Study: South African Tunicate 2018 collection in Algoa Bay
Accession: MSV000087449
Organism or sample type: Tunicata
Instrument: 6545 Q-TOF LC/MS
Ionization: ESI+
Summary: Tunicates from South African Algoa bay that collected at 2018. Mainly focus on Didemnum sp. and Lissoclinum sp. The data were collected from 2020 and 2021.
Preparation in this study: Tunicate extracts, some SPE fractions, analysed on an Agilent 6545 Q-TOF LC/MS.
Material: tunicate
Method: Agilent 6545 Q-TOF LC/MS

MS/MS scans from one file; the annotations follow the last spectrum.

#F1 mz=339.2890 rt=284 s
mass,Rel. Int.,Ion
55.0548,81,C4H7+
57.0327,13,C3H5O+
57.0702,71,C4H9+
67.0526,36,
69.0708,100,C5H9+
79.0514,17,
81.0698,26,C6H9+
83.0858,39,C6H11+
85.0652,25,C5H9O+
107.0838,12,
111.1068,29,
119.0839,19,
120.0775,9,
124.9997,10,
125.0587,10,C7H9O2+
130.0766,26,C10H10+•
143.0836,27,
184.0722,20,
186.0677,10,
209.0631,17,
211.1480,10,
248.1250,20,
#F2 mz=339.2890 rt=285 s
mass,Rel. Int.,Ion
57.0335,100,C3H5O+
57.0695,57,C4H9+
58.0407,21,
67.0530,56,
69.0689,77,C5H9+
71.0843,41,
81.0695,22,C6H9+
83.0859,64,C6H11+
93.0687,10,
94.0640,12,
95.0862,29,C7H11+
109.1014,10,C8H13+
119.0850,10,C9H11+
121.1006,18,C9H13+
127.1107,20,C8H15O+
130.0560,22,
163.1465,10,
209.1197,14,
293.1710,13,
293.2318,12,
304.8251,18,
339.2887,65,C21H39O3+ (precursor)
#F3 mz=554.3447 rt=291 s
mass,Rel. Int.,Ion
59.0745,4,
86.0967,4,
89.0601,12,C4H9O2+
104.1080,9,
117.0889,5,
133.0857,13,C6H13O3+
134.0885,4,
177.1065,3,
184.0731,100,C5H15NO4P+
185.0740,6,
257.2445,6,
258.2475,5,
328.2562,4,
372.2291,3,
382.1987,3,
423.9272,4,
519.2983,3,
520.3358,7,
536.3326,5,C26H51NO8P+ (loss of H2O)
537.3406,4,
539.4122,6,
554.3468,9,C26H53NO9P+ (precursor)
#F4 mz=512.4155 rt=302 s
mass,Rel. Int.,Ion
71.0851,24,C5H11+
73.0652,24,C4H9O+
80.0529,20,
85.1003,29,C6H13+
89.0595,100,C4H9O2+
97.1002,17,C7H13+
104.1062,28,
125.0591,16,C7H9O2+
133.0852,67,C6H13O3+
161.1289,18,
169.1929,26,
177.0891,19,
177.1102,29,
178.1122,18,
184.0728,17,C9H12O4+•
200.1468,18,
215.0895,18,
253.2103,16,
327.1999,35,C14H31O8+
338.1158,19,
450.3182,19,
495.3897,16,C26H55O8+ (loss of NH3)
#F5 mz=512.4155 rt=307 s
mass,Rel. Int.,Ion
57.0691,18,C4H9+
59.0726,10,
69.0704,14,C5H9+
71.0842,7,
89.0599,100,C4H9O2+
91.0512,9,
98.1021,9,
104.1060,23,
112.1185,11,
116.0694,9,
133.0851,43,C6H13O3+
154.1267,10,
161.1302,9,
169.1945,12,C12H25+
177.1113,32,C8H17O4+
178.1148,9,
184.0733,15,C9H12O4+•
211.1453,9,
257.2469,10,C16H33O2+
283.1733,13,C12H27O7+
327.1955,9,
480.2978,6,
#F6 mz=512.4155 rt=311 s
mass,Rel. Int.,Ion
57.0692,100,C4H9+
59.0733,18,
71.0848,28,C5H11+
89.0597,82,C4H9O2+
104.1058,40,
109.0646,20,C7H9O+
111.0787,14,
133.0861,69,C6H13O3+
148.1138,12,
154.1291,17,
163.1219,12,
169.1932,32,
175.1098,19,
177.1220,11,
184.0735,25,C9H12O4+•
213.2201,17,C14H29O+
225.1429,19,
257.2454,50,
327.2000,12,C14H31O8+
339.1281,14,
378.2978,12,
495.3890,19,C26H55O8+ (loss of NH3)
#F7 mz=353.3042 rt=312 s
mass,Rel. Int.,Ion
55.0556,78,
56.0553,42,
57.0332,54,C3H5O+
57.0690,27,C4H9+
67.0533,75,C5H7+
68.0571,32,
69.0705,100,C5H9+
70.0737,20,
71.0487,18,C4H7O+
72.0828,22,
79.0539,80,C6H7+
81.0693,17,C6H9+
83.0856,51,C6H11+
93.0693,55,C7H9+
94.0742,42,
95.0842,56,
108.0887,17,
126.0836,24,
131.0514,17,
153.0663,15,
164.1490,14,
182.1528,17,
#F8 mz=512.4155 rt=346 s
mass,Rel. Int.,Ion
57.0698,16,C4H9+
71.0861,21,C5H11+
83.0860,13,C6H11+
89.0588,100,C4H9O2+
91.0748,38,C4H11O2+
95.0497,22,C6H7O+
97.0649,21,C6H9O+
104.1069,37,
133.0845,63,
135.0999,22,
165.0910,18,C10H13O2+
175.1458,17,
177.1119,75,C8H17O4+
195.0593,15,
212.1296,18,
239.1458,24,
240.2313,14,C15H30NO+
257.2418,16,
312.1523,16,
327.2018,31,C14H31O8+
495.3896,14,C26H55O8+ (loss of NH3)
496.3906,16,
#F9 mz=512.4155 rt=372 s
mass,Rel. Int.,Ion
57.0709,10,
59.0736,21,
71.0846,15,C5H11+
83.0849,10,C6H11+
85.1007,16,C6H13+
89.0595,100,C4H9O2+
102.0684,32,
118.0741,15,
133.0851,39,C6H13O3+
177.1154,14,C11H15NO+•
184.0715,16,
225.0738,10,
225.1208,13,
238.0801,13,
257.2454,16,
283.1720,16,
327.2016,26,C14H31O8+
330.7110,11,
347.1625,11,
359.0790,12,
385.2895,20,
497.3352,14,
#F10 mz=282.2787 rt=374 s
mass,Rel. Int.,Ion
55.0163,14,
55.0549,35,C4H7+
56.0591,15,
57.0697,100,C4H9+
58.0652,8,C3H8N+
60.0816,3,
67.0526,21,
69.0338,9,C4H5O+
69.0698,36,C5H9+
70.0725,20,
83.0863,8,C6H11+
86.0597,19,C4H8NO+
93.0686,27,
95.0832,18,
98.1020,4,
103.0532,11,
106.0658,16,
131.0820,5,
140.0681,13,
182.9241,10,
255.1342,12,
#F11 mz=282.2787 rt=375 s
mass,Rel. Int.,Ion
53.0393,4,
55.0168,12,C3H3O+
55.0546,100,C4H7+
57.0700,65,C4H9+
58.0730,14,
60.0438,6,C2H6NO+
60.0817,6,C3H10N+
67.0555,4,
69.0698,42,C5H9+
72.0431,13,
79.0548,27,C6H7+
81.0691,7,C6H9+
83.0487,4,C5H7O+
85.1033,5,
87.0425,6,
87.0804,8,C5H11O+
93.0697,15,C7H9+
95.0865,14,
97.1008,6,C7H13+
121.1006,10,C9H13+
133.0992,7,
142.1576,7,
#F12 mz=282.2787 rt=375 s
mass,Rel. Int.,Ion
55.0187,15,C3H3O+
55.0540,100,C4H7+
56.0591,4,
57.0342,4,C3H5O+
57.0698,18,C4H9+
67.0532,10,
68.0577,6,
69.0707,13,C5H9+
75.0252,5,
77.0389,6,C6H5+
79.0570,4,
81.0706,5,C6H9+
105.0426,8,
178.9633,4,
#F13 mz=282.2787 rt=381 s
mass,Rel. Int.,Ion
55.0546,45,C4H7+
56.0595,6,
57.0695,100,C4H9+
67.0541,5,C5H7+
69.0681,23,
77.0392,18,C6H5+
79.0527,5,
84.0426,21,
86.0604,11,C4H8NO+
108.0530,6,
121.0996,19,
128.0306,19,
177.0887,13,
179.0861,10,
188.1135,12,
197.0921,9,
#F14 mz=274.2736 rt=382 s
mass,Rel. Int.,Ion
57.0692,100,C4H9+
58.0731,9,
70.0601,29,
79.0539,83,C6H7+
79.0750,4,
81.0683,38,
83.0873,20,
88.0759,16,C4H10NO+
91.0540,20,
99.0445,44,
#F15 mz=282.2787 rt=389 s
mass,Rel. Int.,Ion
55.0560,14,
56.0591,12,
57.0700,100,C4H9+
69.0702,34,C5H9+
77.0370,13,
86.0957,40,C5H12N+
119.0822,11,
158.0666,18,
#F16 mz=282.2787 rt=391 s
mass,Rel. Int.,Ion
54.0436,7,
55.0547,100,C4H7+
67.0525,16,
79.0564,7,
201.0678,22,
266.0713,7,
#F17 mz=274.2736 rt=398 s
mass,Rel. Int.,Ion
57.0695,100,C4H9+
59.0493,20,C3H7O+
70.0651,28,C4H8N+
88.0754,64,C4H10NO+
91.0543,5,
106.0351,37,
109.0625,7,
145.0874,16,
165.0670,23,
176.1173,5,
176.1400,32,
234.1155,7,
#F18 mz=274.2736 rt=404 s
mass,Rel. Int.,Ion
53.0375,98,C4H5+
54.0407,55,
57.0703,100,C4H9+
79.0539,96,C6H7+
91.0542,73,
105.0672,53,
182.0928,18,
246.9514,5,
#F19 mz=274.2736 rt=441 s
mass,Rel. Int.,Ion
55.0186,96,C3H3O+
55.0471,5,
57.0698,68,C4H9+
62.0614,60,
67.0545,100,C5H7+
70.0646,92,C4H8N+
71.0858,54,C5H11+
79.0536,43,C6H7+
81.0689,97,C6H9+
113.8715,25,
121.0653,78,
122.0924,46,
143.0836,56,
161.0810,41,
202.0778,85,
#F20 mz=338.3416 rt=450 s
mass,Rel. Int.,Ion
55.0542,100,C4H7+
57.0704,41,C4H9+
67.0543,50,C5H7+
67.0837,3,
68.0576,27,
69.0555,39,
69.0698,17,C5H9+
95.0869,27,
120.0194,11,
145.0677,22,
159.1034,19,
178.0776,10,
186.1239,4,
266.1961,11,
#F21 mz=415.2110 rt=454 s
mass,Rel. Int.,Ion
55.0527,13,
67.0526,7,
69.0334,21,C4H5O+
71.0483,15,C4H7O+
74.0459,9,
75.0439,6,C3H7O2+
78.0436,6,
79.0535,15,C6H7+
91.0547,28,C7H7+
93.0681,14,
103.0522,13,
104.0590,10,
115.0551,25,C9H7+
117.0684,14,
119.0855,100,C9H11+
120.0886,21,
121.0269,8,
161.1147,6,
177.0135,11,
210.1246,7,
#F22 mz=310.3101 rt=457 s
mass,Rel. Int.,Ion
55.0543,100,C4H7+
57.0705,50,C4H9+
58.0643,21,C3H8N+
69.0699,42,C5H9+
71.0859,9,C5H11+
73.0279,5,
73.0905,7,
79.0540,51,C6H7+
81.0697,27,C6H9+
82.0718,13,
83.0488,9,C5H7O+
83.0856,24,C6H11+
84.0872,8,
86.0606,23,C4H8NO+
86.0941,8,
97.0638,10,C6H9O+
98.0684,6,
100.1131,5,
106.0720,7,
111.0795,5,C7H11O+
183.1127,8,
240.0922,8,
#F23 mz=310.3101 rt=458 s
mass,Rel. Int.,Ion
53.0395,18,C4H5+
55.0170,30,C3H3O+
55.0546,100,C4H7+
56.0577,21,
57.0344,6,C3H5O+
57.0700,38,C4H9+
58.0736,19,
67.0427,7,
67.0560,13,
69.0699,14,C5H9+
78.0342,7,
79.0544,9,C6H7+
83.0487,5,C5H7O+
86.0583,8,
91.0537,29,C7H7+
91.0982,7,
92.0599,8,
93.0687,14,
95.0856,20,C7H11+
132.0552,15,
135.0067,3,
#F24 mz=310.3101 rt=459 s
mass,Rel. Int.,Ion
55.0551,98,C4H7+
57.0705,100,C4H9+
58.0647,23,C3H8N+
59.0360,18,
60.0812,23,C3H10N+
67.0536,12,C5H7+
69.0702,98,C5H9+
70.0739,21,
71.0867,25,
73.0639,23,C4H9O+
83.0846,44,C6H11+
88.0757,15,C4H10NO+
95.0838,16,
99.0807,18,C6H11O+
101.0812,8,
107.0868,9,
123.0768,11,
131.0856,11,
147.1163,24,C11H15+
164.0161,16,
170.1103,21,
210.0979,21,
#F25 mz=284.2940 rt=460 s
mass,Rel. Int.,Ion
57.0696,100,C4H9+
58.0735,10,
71.0855,48,C5H11+
72.0438,82,C3H6NO+
79.0550,50,C6H7+
81.0688,56,
86.0937,31,
95.0696,21,
100.0755,57,C5H10NO+
116.1067,93,C6H14NO+
117.0568,7,
127.0298,40,
150.0530,39,
168.9957,19,
173.2188,4,
175.0842,17,
181.0486,36,
223.0728,8,

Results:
F1 (339.2890): Ion formula C21H39O3+; adduct and structure open.
F2 (339.2890): Ion formula C21H39O3+; adduct and structure open.
F3 (554.3447): C26H53NO9P+; most likely C26H52NO9P as [M+H]+. No structure assigned. Class: Glycerophospholipids. Estimated probability 0.98.
Candidates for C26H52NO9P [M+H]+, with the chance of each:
- 0.38 CC(=O)OC(COCCCCCCCCCCCCCCCC(=O)O)COP(=O)([O-])OCC[N+](C)(C)C
- 0.62 not listed
F4 (512.4155): Ion formula C26H58NO8+; adduct and structure open. Class: Organooxygen compounds.
F5 (512.4155): Ion formula C26H58NO8+; adduct and structure open. Estimated probability 0.97.
F6 (512.4155): Ion formula C26H58NO8+; adduct and structure open. Estimated probability 0.93.
Candidates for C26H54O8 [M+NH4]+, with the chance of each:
- 0.38 Dodecylheptaglycol, CCCCCCCCCCCCOCCOCCOCCOCCOCCOCCOCCO
- 0.06 CCCCCCCCOCCOCCOCCOCCOCCOCCOCCOCCCC
- 0.56 not listed
F7 (353.3042): Ion formula C22H41O3+; adduct and structure open.
F8 (512.4155): Ion formula C26H58NO8+; adduct and structure open. Class: Organooxygen compounds. Estimated probability 0.97.
F9 (512.4155): Ion formula C26H58NO8+; adduct and structure open. Class: Organooxygen compounds. Estimated probability 0.98.
F10 (282.2787): Ion formula C18H36NO+; adduct and structure open. Estimated probability 0.99.
F11 (282.2787): Ion formula C18H36NO+; adduct and structure open. Class: Fatty Acyls.
F12 (282.2787): Ion formula C18H36NO+; adduct and structure open. Class: Fatty Acyls. Estimated probability 1.00.
F13 (282.2787): Ion formula C18H36NO+; adduct and structure open. Estimated probability 0.99.
F14 (274.2736): Ion formula C16H36NO2+; adduct and structure open.
F15 (282.2787): Ion formula C18H36NO+; adduct and structure open.
F16 (282.2787): Ion formula C18H36NO+; adduct and structure open.
F17 (274.2736): Ion formula C16H36NO2+; adduct and structure open. Estimated probability 0.99.
Candidates, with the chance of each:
- 0.20 Lauryldiethanolamine, CCCCCCCCCCCCN(CCO)CCO as [M+H]+
- 0.05 2-[2-ethyldecyl(2-hydroxyethyl)amino]ethanol, CCCCCCCCC(CC)CN(CCO)CCO as [M+H]+
- 0.04 Palmitic acid, CCCCCCCCCCCCCCCC(=O)O as [M+NH4]+
- 0.71 not listed
F18 (274.2736): Ion formula C16H36NO2+; adduct and structure open.
F19 (274.2736): Ion formula C16H36NO2+; adduct and structure open.
Candidates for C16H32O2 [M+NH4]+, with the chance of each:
- 0.30 Ethyl myristate, CCCCCCCCCCCCCC(=O)OCC
- 0.09 Butyl laurate, CCCCCCCCCCCC(=O)OCCCC
- 0.07 Methyl pentadecanoate, CCCCCCCCCCCCCCC(=O)OC
- 0.54 not listed
F20 (338.3416): Ion formula C22H44NO+; adduct and structure open. Estimated probability 0.91.
F21 (415.2110): Ion formula C24H31O6+; adduct and structure open.
Candidates, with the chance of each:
- 0.17 Schizandrin, COc1cc2c(c(OC)c1OC)-c1c(cc(OC)c(OC)c1OC)CC(C)(O)C(C)C2 as [M+H-H2O]+
- 0.09 CCc1ccc(C2OC3COC(c4ccc(CC)cc4)OC3C(C(O)CO)O2)cc1 as [M+H]+
- 0.74 not listed
F22 (310.3101): Ion formula C20H40NO+; adduct and structure open. Estimated probability 0.98.
F23 (310.3101): Ion formula C20H40NO+; adduct and structure open.
F24 (310.3101): Ion formula C20H40NO+; adduct and structure open.
F25 (284.2940): Ion formula C18H38NO+; adduct and structure open. Estimated probability 0.92.
